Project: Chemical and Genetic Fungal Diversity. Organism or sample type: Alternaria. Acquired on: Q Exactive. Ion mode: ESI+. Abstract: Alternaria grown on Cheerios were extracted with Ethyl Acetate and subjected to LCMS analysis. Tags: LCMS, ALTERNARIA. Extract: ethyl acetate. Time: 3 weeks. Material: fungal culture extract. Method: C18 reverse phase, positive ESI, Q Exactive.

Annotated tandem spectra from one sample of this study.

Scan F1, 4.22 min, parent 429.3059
s (above 50% of base peak):
86.0963 [C5H12N+]
m (15-50%):
199.1802 [C11H23N2O+] / 203.1387 [C9H19N2O3+] / 227.1750 [C12H23N2O2+]
w (below 15%):
81.0698 [C6H9+] / 99.0439 [C5H7O2+] / 109.0647 [C7H9O+] / 340.2592 [C18H34N3O3+] / 367.1693 / 429.3091 [C21H41N4O5+ precursor]
C21H41N4O5+; most likely C21H40N4O5 as [M+H]+. No structure assigned. Likely class: Polypeptides.

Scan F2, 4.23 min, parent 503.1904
s (above 50% of base peak):
219.1012 [C13H15O3+] / 275.0908 [C15H15O5+] / 347.1117 [C18H19O7+]
m (15-50%):
174.0673 [C11H10O2+•] / 205.0856 [C12H13O3+] / 218.0934 [C13H14O3+•] / 277.1064 [C15H17O5+] / 425.1583 [C24H25O7+] / 461.2887 / 503.1916 [C26H31O10+ precursor]
w (below 15%):
57.0701 [C4H9+] / 93.0698 [C7H9+] / 95.0491 [C6H7O+] / 95.0853 [C7H11+] / 97.0647 [C6H9O+] / 107.0854 [C8H11+] / 109.0647 [C7H9O+] / 125.0961 [C8H13O+] / 135.0801 [C9H11O+] / 137.0961 [C9H13O+] / 159.0803 [C11H11O+] / 161.0956 [C11H13O+] / 175.0746 [C11H11O2+] / 187.0751 [C12H11O2+] / 215.0698 [C13H11O3+] / 231.0653 [C13H11O4+] / 231.1008 [C14H15O3+] / 259.0957 [C15H15O4+] / 274.0831 / 275.1268 [C16H19O4+] / 276.0939 / 303.0860 [C16H15O6+] / 348.1151 / 429.1169 [C22H21O9+] / 457.2248 / 462.2913
Ion formula probably C26H31O10+.

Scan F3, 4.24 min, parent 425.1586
s (above 50% of base peak):
425.1586 [C24H25O7+ precursor]
m (15-50%):
174.0672 [C11H10O2+•]
w (below 15%):
93.0698 [C7H9+] / 95.0490 [C6H7O+] / 105.0697 [C8H9+] / 107.0489 [C7H7O+] / 121.0646 [C8H9O+] / 145.0645 [C10H9O+] / 146.0726 / 147.0804 [C10H11O+] / 149.0595 [C9H9O2+] / 159.0801 [C11H11O+] / 163.0747 [C10H11O2+] / 173.0594 [C11H9O2+] / 175.0742 [C11H11O2+] / 187.0751 [C12H11O2+] / 188.0828 [C12H12O2+•] / 189.0906 [C12H13O2+] / 190.0986 [C12H14O2+•] / 191.1063 [C12H15O2+] / 203.1061 [C13H15O2+] / 205.0852 [C12H13O3+] / 215.0698 [C13H11O3+] / 219.1008 [C13H15O3+] / 228.0775 / 231.1006 [C14H15O3+] / 232.1087 [C14H16O3+•] / 233.1159 [C14H17O3+] / 259.0951 [C15H15O4+] / 277.1042 / 293.1168 [C19H17O3+] / 309.1477 [C20H21O3+] / 321.1133 / 337.1426 [C21H21O4+] / 353.1741 [C22H25O4+] / 381.1308
Composition C24H25O7+; not identified further.

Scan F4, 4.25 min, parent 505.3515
s (above 50% of base peak):
125.0959 [C8H13O+] / 143.1065 [C8H15O2+]
m (15-50%):
71.0491 [C4H7O+] / 81.0698 [C6H9+] / 93.0698 [C7H9+] / 95.0855 [C7H11+] / 107.0854 [C8H11+] / 109.1011 [C8H13+] / 121.1010 [C9H13+] / 123.1167 [C9H15+] / 127.1116 [C8H15O+] / 157.1012 [C12H13+] / 174.0675 [C11H10O2+•] / 205.0856 [C12H13O3+] / 219.1010 [C13H15O3+] / 277.1066 [C15H17O5+] / 283.1695 / 433.3104 [C30H41O2+] / 451.3201 [C30H43O3+] / 469.3342
w (below 15%):
69.0699 [C5H9+] / 81.0334 [C5H5O+] / 83.0855 [C6H11+] / 85.0646 [C5H9O+] / 97.1011 [C7H13+] / 119.0854 [C9H11+] / 123.0803 [C8H11O+] / 133.1011 [C10H13+] / 137.0960 [C9H13O+] / 159.0803 [C11H11O+] / 183.1164 [C14H15+] / 187.0753 [C12H11O2+] / 199.1118 [C14H15O+] / 241.1223 [C16H17O2+] / 259.0957 [C15H15O4+] / 391.2609
C30H49O6+; most likely C30H48O6 as [M+H]+. No structure assigned.

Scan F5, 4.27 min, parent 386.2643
s (above 50% of base peak):
252.1590 [C14H22NO3+]
m (15-50%):
83.0854 [C6H11+] / 111.0803 [C7H11O+] / 140.0704 [C7H10NO2+] / 257.1126 [C11H17N2O5+] / 341.2062 [C17H29N2O5+]
w (below 15%):
55.0545 [C4H7+] / 112.0756 [C6H10NO+] / 115.0864 [C5H11N2O+] / 141.0655 [C6H9N2O2+] / 142.0861 [C7H12NO2+] / 143.0811 [C6H11N2O2+] / 153.1271 [C10H17O+] / 187.0709 [C7H11N2O4+] / 224.1641 [C13H22NO2+] / 229.1180 [C10H17N2O4+] / 253.1626 / 270.1696 [C14H24NO4+] / 274.0832 / 342.2097 / 386.2639 [C19H36N3O5+ precursor]
Composition C19H36N3O5+; not identified further.

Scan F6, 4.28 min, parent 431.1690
s (above 50% of base peak):
431.1686 [C23H27O8+ precursor]
m (15-50%):
95.0489 [C6H7O+] / 174.0671 [C11H10O2+•]
w (below 15%):
71.0491 [C4H7O+] / 75.0439 [C3H7O2+] / 97.0646 [C6H9O+] / 123.0437 [C7H7O2+] / 127.0751 [C7H11O2+] / 145.0645 [C10H9O+] / 155.0699 [C8H11O3+] / 159.0801 [C11H11O+] / 173.0593 [C11H9O2+] / 175.0708 / 181.0492 [C9H9O4+] / 187.0751 [C12H11O2+] / 203.1062 [C13H15O2+] / 209.0955 [C15H13O+] / 215.0699 [C13H11O3+] / 223.1112 [C16H15O+] / 225.0904 [C15H13O2+] / 231.1010 [C14H15O3+] / 251.1060 [C17H15O2+] / 259.0958 [C15H15O4+] / 269.1172 [C17H17O3+] / 277.1053 / 279.1010 [C18H15O3+] / 283.1323 [C18H19O3+] / 295.1315 [C19H19O3+] / 297.1116 [C18H17O4+] / 311.1270 [C19H19O4+] / 327.1575 [C20H23O4+] / 355.1161 [C20H19O6+] / 359.1844 [C21H27O5+] / 360.1877 / 387.1419 [C21H23O7+] / 399.1424 [C22H23O7+]
Ion formula probably C23H27O8+.

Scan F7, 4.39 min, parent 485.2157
s (above 50% of base peak):
485.2163 [C27H33O8+ precursor]
m (15-50%):
219.1011 [C13H15O3+] / 425.1582 [C24H25O7+]
w (below 15%):
85.0283 [C4H5O2+] / 91.0540 [C7H7+] / 105.0697 [C8H9+] / 107.0854 [C8H11+] / 109.0646 [C7H9O+] / 119.0853 [C9H11+] / 123.0802 [C8H11O+] / 133.0646 [C9H9O+] / 135.0802 [C9H11O+] / 137.0959 [C9H13O+] / 145.0645 [C10H9O+] / 147.0803 [C10H11O+] / 159.0801 [C11H11O+] / 161.0956 [C11H13O+] / 173.0594 [C11H9O2+] / 174.0671 [C11H10O2+•] / 175.0747 [C11H11O2+] / 187.0750 [C12H11O2+] / 203.1064 [C13H15O2+] / 205.0855 [C12H13O3+] / 215.0699 [C13H11O3+] / 259.0951 [C15H15O4+] / 275.0906 [C15H15O5+] / 337.1793 [C22H25O3+] / 353.1739 [C22H25O4+] / 365.1367 [C22H21O5+] / 381.2082 / 409.1616 / 411.1797 [C24H27O6+] / 426.1608 / 440.1817 [C25H28O7+•] / 441.1885 [C25H29O7+] / 453.1906 [C26H29O7+]
Composition C27H33O8+; not identified further.

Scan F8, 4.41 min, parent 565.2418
s (above 50% of base peak):
219.1011 [C13H15O3+] / 547.2321 [C32H35O8+]
m (15-50%):
197.1322 [C15H17+] / 203.1063 [C13H15O2+] / 277.1064 [C15H17O5+]
w (below 15%):
145.0646 [C10H9O+] / 155.0852 [C12H11+] / 159.0802 [C11H11O+] / 175.0751 [C11H11O2+] / 183.1165 [C14H15+] / 220.1046 / 225.1271 [C16H17O+] / 232.1089 [C14H16O3+•] / 233.1164 [C14H17O3+] / 259.0957 [C15H15O4+] / 475.2034 / 501.2261 [C31H33O6+] / 519.2369 [C31H35O7+] / 529.2209 [C32H33O7+] / 547.3559 / 548.2349 / 565.2439 [C32H37O9+ precursor]
Ion formula probably C32H37O9+.

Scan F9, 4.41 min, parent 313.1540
s (above 50% of base peak):
313.1538 [C18H21N2O3+ precursor]
m (15-50%):
176.0702 [C10H10NO2+] / 270.1483 [C17H20NO2+]
w (below 15%):
96.0442 [C5H6NO+] / 134.0598 [C8H8NO+] / 138.0910 [C8H12NO+] / 151.0724 / 174.0547 [C10H8NO2+] / 177.0735 / 271.1513
C18H21N2O3+; most likely C18H20N2O3 as [M+H]+. No structure assigned.

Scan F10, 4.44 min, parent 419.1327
s (above 50% of base peak):
71.0490 [C4H7O+] / 85.0282 [C4H5O2+] / 273.0752 [C15H13O5+]
m (15-50%):
129.0543 [C6H9O3+] / 191.0334 [C10H7O4+]
w (below 15%):
57.0337 [C3H5O+] / 274.0785 / 419.1316 [C21H23O9+ precursor]
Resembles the [M+H]+ spectrum of Iriflophenone 2-O-alpha-rhamnoside (CC1OC(Oc2cc(O)cc(O)c2C(=O)c2ccc(O)cc2)C(O)C(O)C1O, m/z 393.1180); the precursor differs by +C2H2. That gives C21H22O9 ([M+H]+). Treat the relationship as a lead only.

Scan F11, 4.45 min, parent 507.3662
s (above 50% of base peak):
143.1064 [C8H15O2+]
m (15-50%):
107.0853 [C8H11+] / 125.0959 [C8H13O+] / 447.1390
w (below 15%):
71.0490 [C4H7O+] / 85.0646 [C5H9O+] / 97.1010 [C7H13+] / 109.1010 [C8H13+] / 127.1115 [C8H15O+] / 219.1010 / 261.1067 / 296.0648 / 311.2360 / 325.0673 / 415.1322 / 435.3248 [C30H43O2+] / 448.1380 / 453.3360 [C30H45O3+] / 459.1590 / 463.1675
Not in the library, but it fragments like Cycloastragenol (CC(C)(O)C1CCC(C)(C2C(O)CC3(C)C4CC(O)C5C(C)(C)C(O)CCC56CC46CCC23C)O1) offset by +15.9949 = +O. That gives C30H50O6 ([M+H]+). The formula is firmer than the structure.

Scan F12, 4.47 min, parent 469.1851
s (above 50% of base peak):
274.0831 [C15H14O5+•] / 275.0905 [C15H15O5+]
m (15-50%):
81.0334 [C5H5O+] / 383.1115 [C21H19O7+] / 469.1804 [C26H29O8+ precursor]
w (below 15%):
53.0389 [C4H5+] / 57.0701 [C4H9+] / 83.0490 [C5H7O+] / 85.0646 [C5H9O+] / 95.0490 [C6H7O+] / 107.0489 [C7H7O+] / 107.0853 [C8H11+] / 121.1009 [C9H13+] / 123.0438 [C7H7O2+] / 131.0853 [C10H11+] / 145.0645 [C10H9O+] / 149.0958 [C10H13O+] / 174.0672 / 177.0894 / 202.0620 / 219.1009 [C13H15O3+] / 231.0645 [C13H11O4+] / 276.0937 / 313.1066 [C18H17O5+] / 341.1006 [C19H17O6+]
Ion C26H29O8+; neutral C26H28O8, RDBE 13; structure open.

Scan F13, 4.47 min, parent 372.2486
s (above 50% of base peak):
97.1010 [C7H13+] / 266.1744 [C15H24NO3+]
m (15-50%):
125.0958 [C8H13O+] / 142.0860 [C7H12NO2+] / 167.1426 [C11H19O+] / 355.2218 [C18H31N2O5+]
w (below 15%):
55.0544 [C4H7+] / 69.0698 [C5H9+] / 95.0853 [C7H11+] / 115.0864 [C5H11N2O+] / 123.0801 [C8H11O+] / 140.0703 [C7H10NO2+] / 141.0654 [C6H9N2O2+] / 143.0807 [C6H11N2O2+] / 152.1067 [C9H14NO+] / 161.0917 [C6H13N2O3+] / 170.1171 [C9H16NO2+] / 238.1796 [C14H24NO2+] / 257.1126 [C11H17N2O5+] / 267.1777 / 284.1850 [C15H26NO4+]
C18H34N3O5+; most likely C18H30N2O5 as [M+NH4]+. No structure assigned.

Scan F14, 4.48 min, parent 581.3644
s (above 50% of base peak):
581.3643 [C30H54NaO9+ precursor]
m (15-50%):
563.3536 [C30H52NaO8+]
w (below 15%):
199.1326 [C11H19O3+] / 337.1588 / 345.2025 [C19H30NaO4+] / 363.2129 [C19H32NaO5+] / 545.3440 / 546.3470 / 564.3569
C30H54NaO9+; most likely C30H54O9 as [M+Na]+. No structure assigned.

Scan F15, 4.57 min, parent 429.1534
s (above 50% of base peak):
95.0490 [C6H7O+] / 123.0438 [C7H7O2+] / 245.0803 [C14H13O4+] / 273.0753 [C15H13O5+] / 275.0907 [C15H15O5+] / 327.1218 [C19H19O5+]
m (15-50%):
251.0696 [C16H11O3+] / 274.0823 [C15H14O5+•] / 295.0956 [C18H15O4+] / 354.1082 [C20H18O6+•] / 355.1164 [C20H19O6+] / 369.1321 [C21H21O6+] / 397.1269 [C22H21O7+]
w (below 15%):
96.0572 / 124.0522 [C7H8O2+•] / 127.0751 [C7H11O2+] / 155.0700 [C8H11O3+] / 201.0542 [C12H9O3+] / 223.0749 [C15H11O2+] / 229.0492 [C13H9O4+] / 231.0644 [C13H11O4+] / 246.0835 / 249.0736 / 269.0805 [C16H13O4+] / 276.0619 / 276.0940 / 279.0648 [C17H11O4+] / 283.0959 [C17H15O4+] / 299.1266 [C18H19O4+] / 311.0906 [C18H15O5+] / 321.1105 [C20H17O4+] / 323.0907 [C19H15O5+] / 328.1249 / 337.1060 [C20H17O5+] / 353.1375 [C21H21O5+] / 398.1306
Composition C23H25O8+; not identified further.

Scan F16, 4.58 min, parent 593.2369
s (above 50% of base peak):
593.2374 [C33H37O10+ precursor]
m (15-50%):
174.0673 [C11H10O2+•] / 190.0986 [C12H14O2+•] / 219.1010 [C13H15O3+] / 531.1934
w (below 15%):
109.0283 [C6H5O2+] / 131.0490 [C9H7O+] / 145.0646 [C10H9O+] / 146.0724 [C10H10O+•] / 147.0805 [C10H11O+] / 159.0801 [C11H11O+] / 167.0851 [C13H11+] / 175.0750 [C11H11O2+] / 183.0799 [C13H11O+] / 187.0751 [C12H11O2+] / 191.1056 [C12H15O2+] / 195.0805 [C14H11O+] / 203.0697 [C12H11O3+] / 203.1061 [C13H15O2+] / 211.0750 [C14H11O2+] / 218.0929 / 223.0751 [C15H11O2+] / 229.0854 [C14H13O3+] / 243.1010 [C15H15O3+] / 247.0941 / 256.1087 / 277.1054 / 439.2115 [C26H31O6+] / 459.2213 / 475.1688 / 487.2099 [C30H31O6+] / 503.1739 / 503.2402 [C31H35O6+] / 532.1987 / 547.2323 [C32H35O8+] / 575.2266 [C33H35O9+]
Formula only (level 4): C33H36O10, [M+H]+.

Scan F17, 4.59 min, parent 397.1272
s (above 50% of base peak):
123.0439 [C7H7O2+] / 245.0804 [C14H13O4+] / 273.0754 [C15H13O5+] / 274.0829 [C15H14O5+•] / 275.0909 [C15H15O5+] / 327.1220 [C19H19O5+]
m (15-50%):
93.0697 [C7H9+] / 95.0490 [C6H7O+] / 96.0569 / 123.0802 [C8H11O+] / 124.0519 [C7H8O2+•] / 201.0544 [C12H9O3+] / 209.0439 [C10H9O5+] / 219.0285 [C11H7O5+] / 251.0698 [C16H11O3+] / 291.1013 [C19H15O3+] / 295.0959 [C18H15O4+] / 309.1105 [C19H17O4+] / 337.1065 [C20H17O5+] / 353.1377 [C21H21O5+] / 355.1162 [C20H19O6+] / 397.1252 [C22H21O7+ precursor]
w (below 15%):
79.0542 [C6H7+] / 85.0283 [C4H5O2+] / 95.0854 [C7H11+] / 121.1011 [C9H13+] / 223.0751 [C15H11O2+] / 279.0658 / 283.0961 [C17H15O4+] / 321.1107 [C20H17O4+] / 323.0909 [C19H15O5+] / 328.1253 / 354.1076 / 369.1319 [C21H21O6+] / 379.1548 / 379.2470
Composition C22H21O7+; not identified further. Possibly an in-source product of F15.

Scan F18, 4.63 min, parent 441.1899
s (above 50% of base peak):
441.1881 [C25H29O7+ precursor]
m (15-50%):
57.0337 [C3H5O+] / 109.0646 [C7H9O+] / 174.0672 [C11H10O2+•] / 209.0441 [C10H9O5+] / 219.0285 [C11H7O5+] / 317.1168 / 369.2048 [C23H29O4+]
w (below 15%):
81.0697 [C6H9+] / 91.0540 [C7H7+] / 95.0854 [C7H11+] / 107.0490 [C7H7O+] / 119.0854 [C9H11+] / 123.0802 [C8H11O+] / 135.0801 [C9H11O+] / 145.0645 [C10H9O+] / 147.0804 [C10H11O+] / 163.0747 [C10H11O2+] / 173.0594 [C11H9O2+] / 175.0714 / 217.0490 [C12H9O4+] / 232.1082 [C14H16O3+•] / 245.0441 [C13H9O5+] / 259.0958 [C15H15O4+] / 275.0899 [C15H15O5+] / 289.0700 [C15H13O6+] / 325.1786 [C21H25O3+] / 335.1271 [C21H19O4+] / 353.1743 [C22H25O4+] / 368.1909 / 379.1533 [C23H23O5+] / 397.1579 / 404.2130 / 405.1690 [C25H25O5+] / 423.1795 [C25H27O6+] / 423.2512
Composition C25H29O7+; not identified further.
